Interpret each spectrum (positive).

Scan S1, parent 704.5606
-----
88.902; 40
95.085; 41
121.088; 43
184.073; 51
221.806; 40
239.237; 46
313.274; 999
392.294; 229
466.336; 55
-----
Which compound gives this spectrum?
Lipid PE O-34:1 (C39H78NO7P, [M+H]+), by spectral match. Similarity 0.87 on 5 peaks.
Annotated peaks: 392.294 = C20H43NO4P+ | 313.274 = C19H37O3+ | 239.237 = C16H31O+ | 184.073 = C5H15NO4P+ | 95.085 = C7H11+

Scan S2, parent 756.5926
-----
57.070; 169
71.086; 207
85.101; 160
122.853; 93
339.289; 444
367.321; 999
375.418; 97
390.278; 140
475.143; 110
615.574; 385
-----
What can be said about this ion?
Ion C43H83NO7P+, likely [M+H]+ of C43H82NO7P; structure open. Estimated probability 0.96.
Annotated peaks: 615.574 = C41H75O3+ | 367.321 = C23H43O3+ | 339.289 = C21H39O3+ | 85.101 = C6H13+ | 71.086 = C5H11+ | 57.070 = C4H9+

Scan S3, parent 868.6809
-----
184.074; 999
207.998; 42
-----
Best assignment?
[M+H]+ of PC 42:3, C50H94NO8P (rule-based lipid annotation).
Annotated peaks: 184.074 = C5H15NO4P+

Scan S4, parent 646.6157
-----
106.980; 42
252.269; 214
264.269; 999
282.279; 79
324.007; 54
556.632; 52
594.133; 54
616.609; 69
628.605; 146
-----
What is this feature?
[M+H]+ of Cer 18:1;O2/24:2, C42H79NO3 (rule-based lipid annotation).
Annotated peaks: 628.605 = C42H78NO2+ | 282.279 = C18H36NO+ | 264.269 = C18H34N+ | 252.269 = C17H34N+

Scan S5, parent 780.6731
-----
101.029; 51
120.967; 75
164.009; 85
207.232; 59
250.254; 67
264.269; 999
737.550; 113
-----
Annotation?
Ion C47H90NO7+, likely [M+H-H2O]+ of C47H91NO8; structure open. Estimated probability 0.96.
Annotated peaks: 264.269 = C18H34N+ | 250.254 = C17H32N+

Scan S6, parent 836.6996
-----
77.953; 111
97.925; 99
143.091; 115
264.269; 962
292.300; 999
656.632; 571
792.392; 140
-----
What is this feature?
hexosylceramide; HexCer 44:3;O2; C50H93NO8; [M+H]+.
Annotated peaks: 292.300 = C20H38N+ | 264.269 = C18H34N+

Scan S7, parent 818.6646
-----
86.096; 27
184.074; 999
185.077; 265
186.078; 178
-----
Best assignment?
Ion C46H93NO8P+, likely [M+H]+ of C46H92NO8P; structure open. Estimated probability 1.00.
Annotated peaks: 184.074 = C5H15NO4P+

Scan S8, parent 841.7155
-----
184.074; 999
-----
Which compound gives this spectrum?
[M+H]+ of SM 44:2;O2, C49H97N2O6P (rule-based lipid annotation).
Annotated peaks: 184.074 = C5H15NO4P+

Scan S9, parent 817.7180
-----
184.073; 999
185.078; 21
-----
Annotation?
[M+H]+ of SM 42:0;O2, C47H97N2O6P (rule-based lipid annotation).
Annotated peaks: 184.073 = C5H15NO4P+

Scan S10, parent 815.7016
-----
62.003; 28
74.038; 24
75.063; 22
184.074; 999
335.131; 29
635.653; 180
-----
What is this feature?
Fragments are those of a sphingomyelin. Mass fits SM 42:1;O2, C47H95N2O6P, as [M+H]+.
Annotated peaks: 184.074 = C5H15NO4P+

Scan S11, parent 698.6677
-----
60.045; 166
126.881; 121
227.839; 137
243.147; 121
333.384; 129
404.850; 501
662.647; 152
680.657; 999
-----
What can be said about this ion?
Ion C43H88NO5+, likely [M+H]+ of C43H87NO5; structure open. Class: Sphingolipids. Estimated probability 0.94.
Annotated peaks: 680.657 = C43H86NO4+ | 662.647 = C43H84NO3+ | 60.045 = C2H6NO+

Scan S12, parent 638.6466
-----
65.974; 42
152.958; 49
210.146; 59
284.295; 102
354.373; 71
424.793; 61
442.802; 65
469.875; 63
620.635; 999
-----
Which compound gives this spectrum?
Ion C41H84NO3+, likely [M+H]+ of C41H83NO3; structure open. Estimated probability 0.97.
Annotated peaks: 620.635 = C41H82NO2+ | 354.373 = C23H48NO+ | 284.295 = C18H38NO+

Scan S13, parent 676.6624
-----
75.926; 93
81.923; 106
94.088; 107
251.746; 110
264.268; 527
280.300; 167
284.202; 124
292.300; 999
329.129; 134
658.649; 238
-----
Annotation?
Ion C44H86NO3+, likely [M+H]+ of C44H85NO3; structure open. Estimated probability 0.95.
Annotated peaks: 658.649 = C44H84NO2+ | 292.300 = C20H38N+ | 280.300 = C19H38N+ | 264.268 = C18H34N+

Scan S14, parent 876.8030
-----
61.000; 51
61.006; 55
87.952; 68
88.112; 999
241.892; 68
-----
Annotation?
The ion is C55H106NO6+. Estimated probability 0.90.

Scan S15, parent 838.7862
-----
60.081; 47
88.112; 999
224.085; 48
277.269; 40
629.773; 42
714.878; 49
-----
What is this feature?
The ion is C52H104NO6+. Estimated probability 0.91.

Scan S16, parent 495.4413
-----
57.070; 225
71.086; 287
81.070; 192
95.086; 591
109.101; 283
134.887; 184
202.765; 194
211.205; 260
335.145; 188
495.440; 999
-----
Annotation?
The ion is C31H59O4+. Estimated probability 0.93.
Annotated peaks: 495.440 = C31H59O4+ (precursor) | 211.205 = C14H27O+ | 109.101 = C8H13+ | 95.086 = C7H11+ | 81.070 = C6H9+ | 71.086 = C5H11+ | 57.070 = C4H9+

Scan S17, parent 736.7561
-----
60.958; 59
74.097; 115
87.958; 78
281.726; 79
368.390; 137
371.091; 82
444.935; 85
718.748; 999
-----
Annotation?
Ion C48H98NO3+, likely [M+H]+ of C48H97NO3; structure open. Estimated probability 0.97.
Annotated peaks: 718.748 = C48H96NO2+ | 368.390 = C24H50NO+ | 74.097 = C4H12N+

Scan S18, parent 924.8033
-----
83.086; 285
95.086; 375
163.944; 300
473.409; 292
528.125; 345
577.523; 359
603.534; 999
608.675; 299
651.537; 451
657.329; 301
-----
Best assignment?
The ion is C59H106NO6+. Estimated probability 0.96.
Annotated peaks: 651.537 = C43H71O4+ | 603.534 = C39H71O4+ | 577.523 = C40H67NO+• | 95.086 = C7H11+ | 83.086 = C6H11+

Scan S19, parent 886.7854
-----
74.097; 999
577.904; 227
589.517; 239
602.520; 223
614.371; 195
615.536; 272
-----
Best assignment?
The ion is C56H104NO6+. Estimated probability 0.93.
Annotated peaks: 615.536 = C40H71O4+ | 589.517 = C38H69O4+

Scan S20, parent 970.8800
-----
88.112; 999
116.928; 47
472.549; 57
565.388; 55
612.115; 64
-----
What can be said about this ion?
The ion is C62H116NO6+. Class: Glycerolipids. Estimated probability 0.93.

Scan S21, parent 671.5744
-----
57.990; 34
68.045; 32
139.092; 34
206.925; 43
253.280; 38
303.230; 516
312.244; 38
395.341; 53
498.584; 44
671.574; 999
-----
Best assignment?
Lipid CE 18:2 (C45H76O2, [M+Na]+); chains and positions are not fixed. Another ion of the same compound would help confirm this. Estimated probability 0.91.
Annotated peaks: 671.574 = C45H76NaO2+ (precursor) | 303.230 = C18H32NaO2+

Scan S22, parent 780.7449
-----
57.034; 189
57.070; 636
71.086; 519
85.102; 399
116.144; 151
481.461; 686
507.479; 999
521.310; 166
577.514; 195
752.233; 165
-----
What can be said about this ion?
Ion C49H98NO5+, likely [M+NH4]+ of C49H94O5; structure open. Class: Glycerolipids. Estimated probability 0.96.
Annotated peaks: 507.479 = C33H63O3+ | 481.461 = C31H61O3+ | 85.102 = C6H13+ | 71.086 = C5H11+ | 57.070 = C4H9+ | 57.034 = C3H5O+

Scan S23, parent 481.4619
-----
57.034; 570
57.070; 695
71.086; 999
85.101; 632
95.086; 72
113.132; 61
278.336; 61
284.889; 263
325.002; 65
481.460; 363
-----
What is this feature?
Precursor ion composition C31H61O3+; no structure assigned. Possibly an in-source product of S22.
Annotated peaks: 481.460 = C31H61O3+ (precursor) | 113.132 = C8H17+ | 95.086 = C7H11+ | 85.101 = C6H13+ | 71.086 = C5H11+ | 57.070 = C4H9+ | 57.034 = C3H5O+

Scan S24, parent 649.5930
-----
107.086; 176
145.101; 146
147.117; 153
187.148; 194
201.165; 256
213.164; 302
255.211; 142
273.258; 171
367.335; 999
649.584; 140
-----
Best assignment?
Ion C45H77O2+, likely [M+H]+ of C45H76O2; structure open. Estimated probability 0.70.
Annotated peaks: 367.335 = C27H43+ | 273.258 = C20H33+ | 255.211 = C19H27+ | 213.164 = C16H21+ | 201.165 = C15H21+ | 187.148 = C14H19+ | 147.117 = C11H15+ | 145.101 = C11H13+ | 107.086 = C8H11+

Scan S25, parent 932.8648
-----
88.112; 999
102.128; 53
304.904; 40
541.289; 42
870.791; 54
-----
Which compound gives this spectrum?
The ion is C59H114NO6+. Class: Glycerolipids. Estimated probability 0.95.
Annotated peaks: 870.791 = C56H104NO5+

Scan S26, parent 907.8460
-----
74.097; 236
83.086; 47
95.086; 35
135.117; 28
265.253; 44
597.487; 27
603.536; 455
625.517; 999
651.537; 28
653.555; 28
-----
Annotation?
The ion is C56H111N2O6+. Another ion of the same compound would help confirm this. Estimated probability 0.95.
Annotated peaks: 625.517 = C36H69N2O6+ | 265.253 = C18H33O+ | 83.086 = C6H11+ | 74.097 = C4H12N+

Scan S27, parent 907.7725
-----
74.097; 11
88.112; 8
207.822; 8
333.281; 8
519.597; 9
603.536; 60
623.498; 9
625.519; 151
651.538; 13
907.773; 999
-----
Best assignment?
Ion formula probably C57H104NaO6+.
Annotated peaks: 907.773 = C57H104NaO6+ (precursor) | 603.536 = C39H71O4+

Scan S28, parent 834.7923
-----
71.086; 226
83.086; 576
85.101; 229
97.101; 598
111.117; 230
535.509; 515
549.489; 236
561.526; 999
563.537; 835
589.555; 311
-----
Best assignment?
Ion formula probably C53H104NO5+.
Annotated peaks: 589.555 = C39H73O3+ | 561.526 = C37H69O3+ | 549.489 = C35H65O4+ | 535.509 = C35H67O3+ | 111.117 = C8H15+ | 97.101 = C7H13+ | 85.101 = C6H13+ | 83.086 = C6H11+ | 71.086 = C5H11+

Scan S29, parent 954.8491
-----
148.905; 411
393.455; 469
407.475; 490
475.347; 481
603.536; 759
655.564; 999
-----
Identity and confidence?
The ion is C61H112NO6+. Estimated probability 0.95.
Annotated peaks: 655.564 = C43H75O4+ | 603.536 = C39H71O4+ | 475.347 = C32H45NO2+•

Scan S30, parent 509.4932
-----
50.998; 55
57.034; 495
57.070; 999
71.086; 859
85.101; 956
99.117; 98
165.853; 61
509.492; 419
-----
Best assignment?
Ion formula probably C33H65O3+. Estimated probability 0.80.
Annotated peaks: 509.492 = C33H65O3+ (precursor) | 99.117 = C7H15+ | 85.101 = C6H13+ | 71.086 = C5H11+ | 57.070 = C4H9+ | 57.034 = C3H5O+

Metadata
Sample origin: Homo sapiens
Acquired on: Thermo Q Exactive Orbitrap
Preparation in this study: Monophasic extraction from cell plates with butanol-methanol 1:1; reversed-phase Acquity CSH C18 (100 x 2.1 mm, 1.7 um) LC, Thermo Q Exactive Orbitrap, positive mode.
This injection: extract: butanol-methanol 1:1; genotype: wild type control; material: prostate cancer cells; strain: 22Rv1; condition: 22rv1_CTL
Data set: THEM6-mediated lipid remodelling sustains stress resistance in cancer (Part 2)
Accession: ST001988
